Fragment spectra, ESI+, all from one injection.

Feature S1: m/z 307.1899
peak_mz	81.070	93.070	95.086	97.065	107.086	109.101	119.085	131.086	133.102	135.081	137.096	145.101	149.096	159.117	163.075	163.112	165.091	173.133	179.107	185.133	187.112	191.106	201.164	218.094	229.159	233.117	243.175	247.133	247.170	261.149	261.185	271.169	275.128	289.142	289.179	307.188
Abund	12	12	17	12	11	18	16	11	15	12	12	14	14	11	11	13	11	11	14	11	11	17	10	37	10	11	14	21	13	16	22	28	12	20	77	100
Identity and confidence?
Level 3: related to the [M+H]+ ion of parthenolide, C=C1C(=O)OC2C1CCC(C)=CCCC1(C)OC21, with +C3H6O (+58.0419 Da). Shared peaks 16, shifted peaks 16. That gives C18H26O4 ([M+H]+). The link is tentative. Retention time: 8.3 min.
Fragment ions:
- 81.070 = C6H9+
- 93.070 = C7H9+
- 95.086 = C7H11+
- 107.086 = C8H11+
- 109.101 = C8H13+
- 119.085 = C9H11+
- 131.086 = C10H11+
- 133.102 = C10H13+
- 137.096 = C9H13O+
- 145.101 = C11H13+
- 149.096 = C10H13O+
- 159.117 = C12H15+
- 163.112 = C11H15O+
- 179.107 = C11H15O2+
- 185.133 = C14H17+
- 187.112 = C13H15O+
- 191.106 = C12H15O2+
- 229.159 = C16H21O+ loss of C2H6O3
- 233.117 = C14H17O3+ loss of C4H10O
- 243.175 = C17H23O+ loss of CH2O2 + H2O
- 247.133 = C15H19O3+ loss of C3H8O
- 247.170 = C16H23O2+ loss of C2H4O2
- 261.149 = C16H21O3+ loss of C2H6O
- 261.185 = C17H25O2+ loss of CH2O2
- 271.169 = C18H23O2+ loss of 2 H2O
- 289.179 = C18H25O3+ loss of H2O
- 307.188 = C18H27O4+ precursor

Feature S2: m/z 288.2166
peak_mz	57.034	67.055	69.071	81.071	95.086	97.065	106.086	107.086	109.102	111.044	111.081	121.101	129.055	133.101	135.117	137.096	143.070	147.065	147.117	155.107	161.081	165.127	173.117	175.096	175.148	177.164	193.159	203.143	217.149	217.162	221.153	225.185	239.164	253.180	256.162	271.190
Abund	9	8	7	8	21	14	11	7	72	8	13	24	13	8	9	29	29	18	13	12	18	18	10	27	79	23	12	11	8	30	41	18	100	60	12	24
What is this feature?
The ion is C15H30NO4+. Retention time: 8.3 min.
Fragment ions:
- 57.034 = C3H5O+
- 67.055 = C5H7+
- 69.071 = C5H9+
- 81.071 = C6H9+
- 95.086 = C7H11+
- 97.065 = C6H9O+
- 107.086 = C8H11+
- 109.102 = C8H13+
- 111.044 = C6H7O2+
- 111.081 = C7H11O+
- 121.101 = C9H13+
- 129.055 = C6H9O3+
- 133.101 = C10H13+
- 135.117 = C10H15+
- 137.096 = C9H13O+
- 143.070 = C7H11O3+
- 147.065 = C6H11O4+
- 147.117 = C11H15+
- 155.107 = C9H15O2+
- 161.081 = C7H13O4+
- 173.117 = C9H17O3+
- 175.096 = C8H15O4+
- 175.148 = C13H19+
- 177.164 = C13H21+
- 193.159 = C13H21O+ loss of C2H9NO3
- 203.143 = C14H19O+ loss of CH11NO3
- 221.153 = C14H21O2+ loss of CH9NO2
- 225.185 = C14H25O2+ loss of CH5NO2
- 239.164 = C14H23O3+ loss of CH7NO
- 253.180 = C15H25O3+ loss of H2O + NH3
- 271.190 = C15H27O4+ loss of NH3

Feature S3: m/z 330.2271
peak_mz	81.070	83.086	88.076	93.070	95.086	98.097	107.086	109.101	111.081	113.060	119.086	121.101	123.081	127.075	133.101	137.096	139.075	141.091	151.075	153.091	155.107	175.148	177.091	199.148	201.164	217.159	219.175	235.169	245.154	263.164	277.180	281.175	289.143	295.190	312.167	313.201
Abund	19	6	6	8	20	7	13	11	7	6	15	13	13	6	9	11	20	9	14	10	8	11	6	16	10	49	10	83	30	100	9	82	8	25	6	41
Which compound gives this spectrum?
The ion is C17H32NO5+. Retention time: 8.4 min.
Fragment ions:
- 81.070 = C6H9+
- 83.086 = C6H11+
- 93.070 = C7H9+
- 95.086 = C7H11+
- 107.086 = C8H11+
- 109.101 = C8H13+
- 111.081 = C7H11O+
- 113.060 = C6H9O2+
- 119.086 = C9H11+
- 121.101 = C9H13+
- 123.081 = C8H11O+
- 127.075 = C7H11O2+
- 133.101 = C10H13+
- 137.096 = C9H13O+
- 139.075 = C8H11O2+
- 141.091 = C8H13O2+
- 151.075 = C9H11O2+
- 153.091 = C9H13O2+
- 155.107 = C9H15O2+
- 175.148 = C13H19+
- 177.091 = C11H13O2+
- 199.148 = C15H19+
- 201.164 = C15H21+
- 217.159 = C15H21O+
- 219.175 = C15H23O+
- 235.169 = C15H23O2+ loss of C2H9NO3
- 245.154 = C16H21O2+ loss of CH11NO3
- 263.164 = C16H23O3+ loss of CH9NO2
- 277.180 = C17H25O3+ loss of 2 H2O + NH3
- 281.175 = C16H25O4+ loss of CH7NO
- 295.190 = C17H27O4+ loss of H2O + NH3
- 313.201 = C17H29O5+ loss of NH3

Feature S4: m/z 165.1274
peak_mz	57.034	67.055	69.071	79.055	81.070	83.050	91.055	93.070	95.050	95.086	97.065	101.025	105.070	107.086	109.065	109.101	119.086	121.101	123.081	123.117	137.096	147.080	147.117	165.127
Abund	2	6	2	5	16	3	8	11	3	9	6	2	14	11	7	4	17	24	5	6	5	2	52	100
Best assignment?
The ion is C11H17O+. Likely class: Organooxygen compounds. Possibly formed in the source. May be an in-source fragment of S2. Retention time: 8.4 min.
Fragment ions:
- 67.055 = C5H7+ loss of C6H10O
- 79.055 = C6H7+ loss of C5H10O
- 81.070 = C6H9+ loss of C5H8O
- 83.050 = C5H7O+ loss of C6H10
- 91.055 = C7H7+ loss of C4H10O
- 93.070 = C7H9+ loss of C4H8O
- 95.050 = C6H7O+ loss of C5H10
- 95.086 = C7H11+ loss of C4H6O
- 97.065 = C6H9O+ loss of C5H8
- 105.070 = C8H9+ loss of C3H8O
- 107.086 = C8H11+ loss of C3H6O
- 109.065 = C7H9O+ loss of C4H8
- 109.101 = C8H13+ loss of C3H4O
- 119.086 = C9H11+ loss of C2H6O
- 121.101 = C9H13+ loss of C2H4O
- 123.081 = C8H11O+ loss of C3H6
- 123.117 = C9H15+ loss of C2H2O
- 137.096 = C9H13O+ loss of C2H4
- 147.117 = C11H15+ loss of H2O
- 165.127 = C11H17O+ precursor

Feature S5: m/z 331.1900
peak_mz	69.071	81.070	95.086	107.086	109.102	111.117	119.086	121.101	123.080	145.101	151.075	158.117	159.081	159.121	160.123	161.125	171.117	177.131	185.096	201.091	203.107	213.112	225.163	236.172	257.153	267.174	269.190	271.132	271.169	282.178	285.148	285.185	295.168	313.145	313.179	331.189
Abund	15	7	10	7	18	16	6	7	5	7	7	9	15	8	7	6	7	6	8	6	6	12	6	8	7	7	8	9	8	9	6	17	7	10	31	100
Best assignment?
The ion is C20H27O4+. Retention time: 8.4 min.
Fragment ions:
- 69.071 = C5H9+
- 81.070 = C6H9+
- 95.086 = C7H11+
- 107.086 = C8H11+
- 109.102 = C8H13+
- 111.117 = C8H15+
- 119.086 = C9H11+
- 121.101 = C9H13+
- 123.080 = C8H11O+
- 145.101 = C11H13+
- 151.075 = C9H11O2+
- 159.081 = C11H11O+
- 171.117 = C13H15+
- 185.096 = C13H13O+
- 201.091 = C13H13O2+
- 203.107 = C13H15O2+
- 213.112 = C11H17O4+
- 225.163 = C17H21+
- 257.153 = C17H21O2+ loss of C3H6O2
- 269.190 = C19H25O+ loss of CH2O3
- 271.169 = C18H23O2+ loss of C2H4O2
- 285.185 = C19H25O2+ loss of CH2O2
- 313.179 = C20H25O3+ loss of H2O
- 331.189 = C20H27O4+ precursor

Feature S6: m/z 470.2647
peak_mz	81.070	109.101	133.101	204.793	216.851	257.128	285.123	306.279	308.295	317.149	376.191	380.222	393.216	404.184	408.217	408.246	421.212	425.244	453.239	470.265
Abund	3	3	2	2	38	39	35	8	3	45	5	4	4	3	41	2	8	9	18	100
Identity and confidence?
The ion is C26H36N3O5+. Retention time: 8.4 min.
Fragment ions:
- 81.070 = C6H9+
- 109.101 = C8H13+
- 133.101 = C10H13+
- 257.128 = C15H17N2O2+
- 285.123 = C16H17N2O3+
- 317.149 = C17H21N2O4+
- 376.191 = C24H26NO3+ loss of C2H10N2O2
- 380.222 = C24H30NO3+ loss of C2H6N2O2
- 408.217 = C25H30NO4+ loss of CH6N2O
- 421.212 = C25H29N2O4+ loss of CH7NO
- 425.244 = C25H33N2O4+ loss of CH3NO
- 453.239 = C26H33N2O5+ loss of NH3
- 470.265 = C26H36N3O5+ precursor

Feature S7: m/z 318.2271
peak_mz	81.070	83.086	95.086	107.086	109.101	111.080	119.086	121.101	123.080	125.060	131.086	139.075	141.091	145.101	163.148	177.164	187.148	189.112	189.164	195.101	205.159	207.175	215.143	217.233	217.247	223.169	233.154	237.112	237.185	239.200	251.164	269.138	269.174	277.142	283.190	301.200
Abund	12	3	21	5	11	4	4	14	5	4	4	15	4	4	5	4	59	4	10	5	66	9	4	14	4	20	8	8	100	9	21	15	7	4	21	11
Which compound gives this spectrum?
The ion is C16H32NO5+. Retention time: 8.5 min.
Fragment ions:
- 81.070 = C6H9+
- 95.086 = C7H11+
- 107.086 = C8H11+
- 109.101 = C8H13+
- 119.086 = C9H11+
- 121.101 = C9H13+
- 123.080 = C8H11O+
- 125.060 = C7H9O2+
- 131.086 = C10H11+
- 139.075 = C8H11O2+
- 145.101 = C11H13+
- 163.148 = C12H19+
- 177.164 = C13H21+
- 187.148 = C14H19+
- 189.164 = C14H21+
- 205.159 = C14H21O+
- 207.175 = C14H23O+
- 223.169 = C14H23O2+ loss of C2H9NO3
- 233.154 = C15H21O2+ loss of CH11NO3
- 237.185 = C15H25O2+ loss of CH7NO3
- 239.200 = C15H27O2+ loss of CH5NO3
- 251.164 = C15H23O3+ loss of CH9NO2
- 269.174 = C15H25O4+ loss of CH7NO
- 283.190 = C16H27O4+ loss of H2O + NH3

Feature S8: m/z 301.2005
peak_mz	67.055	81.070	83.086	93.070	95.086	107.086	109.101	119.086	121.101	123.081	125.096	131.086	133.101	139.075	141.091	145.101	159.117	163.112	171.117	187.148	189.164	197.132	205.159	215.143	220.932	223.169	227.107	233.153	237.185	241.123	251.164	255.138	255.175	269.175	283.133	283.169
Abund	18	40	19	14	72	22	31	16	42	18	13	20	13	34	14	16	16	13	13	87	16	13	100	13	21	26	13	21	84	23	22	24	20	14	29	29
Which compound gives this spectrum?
C16H29O5+; most likely C16H28O5 as [M+H]+. No structure assigned. Retention time: 8.5 min.
Fragment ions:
- 67.055 = C5H7+
- 81.070 = C6H9+
- 83.086 = C6H11+
- 93.070 = C7H9+
- 95.086 = C7H11+
- 107.086 = C8H11+
- 109.101 = C8H13+
- 119.086 = C9H11+
- 121.101 = C9H13+
- 123.081 = C8H11O+
- 125.096 = C8H13O+
- 131.086 = C10H11+
- 133.101 = C10H13+
- 139.075 = C8H11O2+
- 141.091 = C8H13O2+
- 145.101 = C11H13+
- 159.117 = C12H15+
- 163.112 = C11H15O+
- 171.117 = C13H15+
- 187.148 = C14H19+
- 189.164 = C14H21+
- 197.132 = C15H17+
- 205.159 = C14H21O+ loss of C2H8O4
- 215.143 = C15H19O+ loss of CH10O4
- 223.169 = C14H23O2+ loss of C2H6O3
- 233.153 = C15H21O2+ loss of CH8O3
- 237.185 = C15H25O2+ loss of CH2O2 + H2O
- 251.164 = C15H23O3+ loss of CH6O2
- 269.175 = C15H25O4+ loss of CH4O

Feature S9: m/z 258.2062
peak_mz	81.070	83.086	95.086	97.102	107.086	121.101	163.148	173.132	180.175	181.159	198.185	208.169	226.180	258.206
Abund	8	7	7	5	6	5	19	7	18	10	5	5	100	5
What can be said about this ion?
The ion is C14H28NO3+. Likely class: Fatty Acyls. Retention time: 8.5 min.
Fragment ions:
- 81.070 = C6H9+
- 83.086 = C6H11+
- 95.086 = C7H11+
- 97.102 = C7H13+
- 107.086 = C8H11+
- 121.101 = C9H13+
- 163.148 = C12H19+ loss of C2H9NO3
- 173.132 = C13H17+ loss of CH11NO3
- 180.175 = C12H22N+ loss of C2H6O3
- 181.159 = C12H21O+ loss of C2H7NO2
- 198.185 = C12H24NO+ loss of C2H4O2
- 208.169 = C13H22NO+ loss of CH6O2
- 226.180 = C13H24NO2+ loss of CH4O
- 258.206 = C14H28NO3+ precursor

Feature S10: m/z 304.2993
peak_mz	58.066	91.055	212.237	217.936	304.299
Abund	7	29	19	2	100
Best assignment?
[M]+ of C21H38N: Benzododecinium, CCCCCCCCCCCC[N+](C)(C)Cc1ccccc1, or an isomer much like it. Likely class: Benzene and substituted derivatives. Retention time: 8.5 min.
Fragment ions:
- 58.066 = C3H8N+
- 91.055 = C7H7+
- 212.237 = C14H30N+ loss of C7H8
- 304.299 = C21H38N+ precursor
Chance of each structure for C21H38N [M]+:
- Benzododecinium, CCCCCCCCCCCC[N+](C)(C)Cc1ccccc1 0.97
- not listed 0.03

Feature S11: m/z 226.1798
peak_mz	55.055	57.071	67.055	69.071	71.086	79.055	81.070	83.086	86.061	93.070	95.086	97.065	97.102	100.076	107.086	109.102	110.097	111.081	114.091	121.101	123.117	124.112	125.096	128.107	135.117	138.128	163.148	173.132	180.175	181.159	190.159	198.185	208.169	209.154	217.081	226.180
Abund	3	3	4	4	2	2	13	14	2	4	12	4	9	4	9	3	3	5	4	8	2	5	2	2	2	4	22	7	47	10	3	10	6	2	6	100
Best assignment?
The ion is C13H24NO2+. May be an in-source fragment of S9. Retention time: 8.6 min.
Fragment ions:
- 55.055 = C4H7+
- 57.071 = C4H9+
- 67.055 = C5H7+
- 69.071 = C5H9+
- 71.086 = C5H11+
- 79.055 = C6H7+
- 81.070 = C6H9+
- 83.086 = C6H11+
- 86.061 = C4H8NO+
- 93.070 = C7H9+
- 95.086 = C7H11+
- 97.065 = C6H9O+
- 97.102 = C7H13+
- 100.076 = C5H10NO+
- 107.086 = C8H11+
- 109.102 = C8H13+
- 110.097 = C7H12N+
- 111.081 = C7H11O+
- 114.091 = C6H12NO+
- 121.101 = C9H13+
- 123.117 = C9H15+
- 124.112 = C8H14N+
- 125.096 = C8H13O+
- 128.107 = C7H14NO+ loss of C6H10O
- 135.117 = C10H15+ loss of C3H9NO2
- 138.128 = C9H16N+ loss of C4H8O2
- 163.148 = C12H19+ loss of CH5NO2
- 173.132 = C13H17+ loss of 2 H2O + NH3
- 180.175 = C12H22N+ loss of CH2O2
- 181.159 = C12H21O+ loss of CH3NO
- 190.159 = C13H20N+ loss of 2 H2O
- 198.185 = C12H24NO+ loss of CO
- 208.169 = C13H22NO+ loss of H2O
- 209.154 = C13H21O2+ loss of NH3
- 226.180 = C13H24NO2+ precursor

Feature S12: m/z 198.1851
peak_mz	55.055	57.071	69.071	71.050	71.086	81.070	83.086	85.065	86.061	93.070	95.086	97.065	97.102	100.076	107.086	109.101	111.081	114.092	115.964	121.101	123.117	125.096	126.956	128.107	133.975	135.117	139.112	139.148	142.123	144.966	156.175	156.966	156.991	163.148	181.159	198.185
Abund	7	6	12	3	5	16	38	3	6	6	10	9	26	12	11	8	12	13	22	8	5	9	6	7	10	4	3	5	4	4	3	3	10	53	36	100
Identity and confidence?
The ion is C12H24NO+. Retention time: 8.6 min.
Fragment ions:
- 55.055 = C4H7+
- 57.071 = C4H9+
- 69.071 = C5H9+
- 71.050 = C4H7O+
- 71.086 = C5H11+
- 81.070 = C6H9+
- 83.086 = C6H11+
- 85.065 = C5H9O+
- 86.061 = C4H8NO+
- 93.070 = C7H9+
- 95.086 = C7H11+
- 97.065 = C6H9O+
- 97.102 = C7H13+
- 100.076 = C5H10NO+ loss of C7H14
- 107.086 = C8H11+ loss of C4H13NO
- 109.101 = C8H13+ loss of C4H11NO
- 111.081 = C7H11O+ loss of C5H13N
- 114.092 = C6H12NO+ loss of C6H12
- 121.101 = C9H13+ loss of C3H11NO
- 123.117 = C9H15+ loss of C3H9NO
- 125.096 = C8H13O+ loss of C4H11N
- 128.107 = C7H14NO+ loss of C5H10
- 135.117 = C10H15+ loss of C2H9NO
- 139.112 = C9H15O+ loss of C3H9N
- 139.148 = C10H19+ loss of C2H5NO
- 142.123 = C8H16NO+ loss of C4H8
- 156.175 = C10H22N+ loss of C2H2O
- 163.148 = C12H19+ loss of H2O + NH3
- 181.159 = C12H21O+ loss of NH3
- 198.185 = C12H24NO+ precursor

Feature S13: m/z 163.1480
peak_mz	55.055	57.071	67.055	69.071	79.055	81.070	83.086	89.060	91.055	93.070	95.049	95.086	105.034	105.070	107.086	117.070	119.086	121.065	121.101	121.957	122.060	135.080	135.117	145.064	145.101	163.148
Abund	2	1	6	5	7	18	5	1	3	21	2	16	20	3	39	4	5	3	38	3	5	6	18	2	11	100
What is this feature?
The ion is C12H19+. Possibly formed in the source. Retention time: 8.6 min.
Fragment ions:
- 67.055 = C5H7+ loss of C7H12
- 69.071 = C5H9+ loss of C7H10
- 79.055 = C6H7+ loss of C6H12
- 81.070 = C6H9+ loss of C6H10
- 83.086 = C6H11+ loss of C6H8
- 91.055 = C7H7+ loss of C5H12
- 93.070 = C7H9+ loss of C5H10
- 95.086 = C7H11+ loss of C5H8
- 105.070 = C8H9+ loss of C4H10
- 107.086 = C8H11+ loss of C4H8
- 119.086 = C9H11+ loss of C3H8
- 121.101 = C9H13+ loss of C3H6
- 135.117 = C10H15+ loss of C2H4
- 163.148 = C12H19+ precursor

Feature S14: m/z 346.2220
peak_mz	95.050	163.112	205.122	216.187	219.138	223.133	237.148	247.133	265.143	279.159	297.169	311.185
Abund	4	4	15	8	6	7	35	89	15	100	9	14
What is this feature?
The ion is C17H32NO6+. Retention time: 8.6 min.
Fragment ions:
- 219.138 = C14H19O2+
- 237.148 = C14H21O3+
- 247.133 = C15H19O3+ loss of C2H13NO3
- 265.143 = C15H21O4+ loss of C2H11NO2
- 279.159 = C16H23O4+ loss of CH9NO2
- 297.169 = C16H25O5+ loss of CH7NO
- 311.185 = C17H27O5+ loss of H2O + NH3

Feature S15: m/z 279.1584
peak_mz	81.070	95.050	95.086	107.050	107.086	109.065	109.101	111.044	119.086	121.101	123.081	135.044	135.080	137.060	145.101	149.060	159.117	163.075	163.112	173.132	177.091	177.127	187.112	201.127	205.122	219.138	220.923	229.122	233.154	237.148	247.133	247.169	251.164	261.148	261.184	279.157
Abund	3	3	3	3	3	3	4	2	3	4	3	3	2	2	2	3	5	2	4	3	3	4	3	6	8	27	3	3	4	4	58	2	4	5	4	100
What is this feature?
No confident match or formula. Retention time: 8.6 min.

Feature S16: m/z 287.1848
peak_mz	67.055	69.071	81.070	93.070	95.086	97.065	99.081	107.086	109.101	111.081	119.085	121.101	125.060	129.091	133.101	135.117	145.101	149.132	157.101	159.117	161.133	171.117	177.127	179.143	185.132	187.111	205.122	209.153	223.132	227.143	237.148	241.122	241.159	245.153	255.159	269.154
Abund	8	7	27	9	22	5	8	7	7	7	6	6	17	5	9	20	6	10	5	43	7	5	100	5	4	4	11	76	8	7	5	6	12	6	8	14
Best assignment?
C15H27O5+; most likely C15H26O5 as [M+H]+. No structure assigned. Retention time: 8.6 min.
Fragment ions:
- 67.055 = C5H7+
- 69.071 = C5H9+
- 81.070 = C6H9+
- 93.070 = C7H9+
- 95.086 = C7H11+
- 97.065 = C6H9O+
- 99.081 = C6H11O+
- 107.086 = C8H11+
- 109.101 = C8H13+
- 111.081 = C7H11O+
- 119.085 = C9H11+
- 121.101 = C9H13+
- 125.060 = C7H9O2+
- 129.091 = C7H13O2+
- 133.101 = C10H13+
- 135.117 = C10H15+
- 145.101 = C11H13+
- 149.132 = C11H17+
- 157.101 = C12H13+
- 159.117 = C12H15+
- 161.133 = C12H17+
- 171.117 = C13H15+
- 177.127 = C12H17O+
- 179.143 = C12H19O+
- 185.132 = C14H17+
- 187.111 = C13H15O+
- 205.122 = C13H17O2+ loss of C2H10O3
- 209.153 = C13H21O2+ loss of C2H6O3
- 223.132 = C13H19O3+ loss of C2H8O2
- 237.148 = C14H21O3+ loss of CH6O2
- 255.159 = C14H23O4+ loss of CH4O

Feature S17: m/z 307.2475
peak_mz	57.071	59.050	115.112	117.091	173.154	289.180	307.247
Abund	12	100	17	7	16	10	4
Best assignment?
C16H35O5+; most likely C16H34O5 as [M+H]+. No structure assigned. Likely class: Organooxygen compounds. Retention time: 8.6 min.
Fragment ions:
- 57.071 = C4H9+
- 59.050 = C3H7O+
- 115.112 = C7H15O+
- 117.091 = C6H13O2+
- 173.154 = C10H21O2+
- 307.247 = C16H35O5+ precursor
Chance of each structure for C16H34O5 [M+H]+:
- 3-[3-[3-(3-butoxypropoxy)propoxy]propoxy]propan-1-ol, CCCCOCCCOCCCOCCCOCCCO 0.23
- CCCCOCC(C)OCC(C)OCC(C)OCC(C)O 0.13
- not listed 0.64

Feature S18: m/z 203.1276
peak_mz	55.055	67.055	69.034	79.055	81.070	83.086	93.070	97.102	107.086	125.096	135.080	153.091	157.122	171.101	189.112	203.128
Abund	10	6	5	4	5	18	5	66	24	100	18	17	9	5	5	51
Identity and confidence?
The ion is C10H19O4+. Possibly formed in the source. Retention time: 8.7 min.
Fragment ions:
- 55.055 = C4H7+
- 67.055 = C5H7+
- 69.034 = C4H5O+
- 79.055 = C6H7+
- 81.070 = C6H9+
- 83.086 = C6H11+
- 93.070 = C7H9+
- 97.102 = C7H13+
- 107.086 = C8H11+ loss of C2H8O4
- 125.096 = C8H13O+ loss of C2H6O3
- 135.080 = C9H11O+ loss of CH8O3
- 153.091 = C9H13O2+ loss of CH6O2
- 157.122 = C9H17O2+ loss of CH2O2
- 171.101 = C9H15O3+ loss of CH4O
- 189.112 = C9H17O4+ loss of CH2
- 203.128 = C10H19O4+ precursor

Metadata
Organism listed for the study: Synechococcus and Environmental
MS platform: Q-Exactive HF
Preparation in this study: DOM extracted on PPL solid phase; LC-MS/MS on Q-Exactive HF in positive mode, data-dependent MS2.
This injection: method: Q-Exactive HF, positive mode, MS2
Dataset: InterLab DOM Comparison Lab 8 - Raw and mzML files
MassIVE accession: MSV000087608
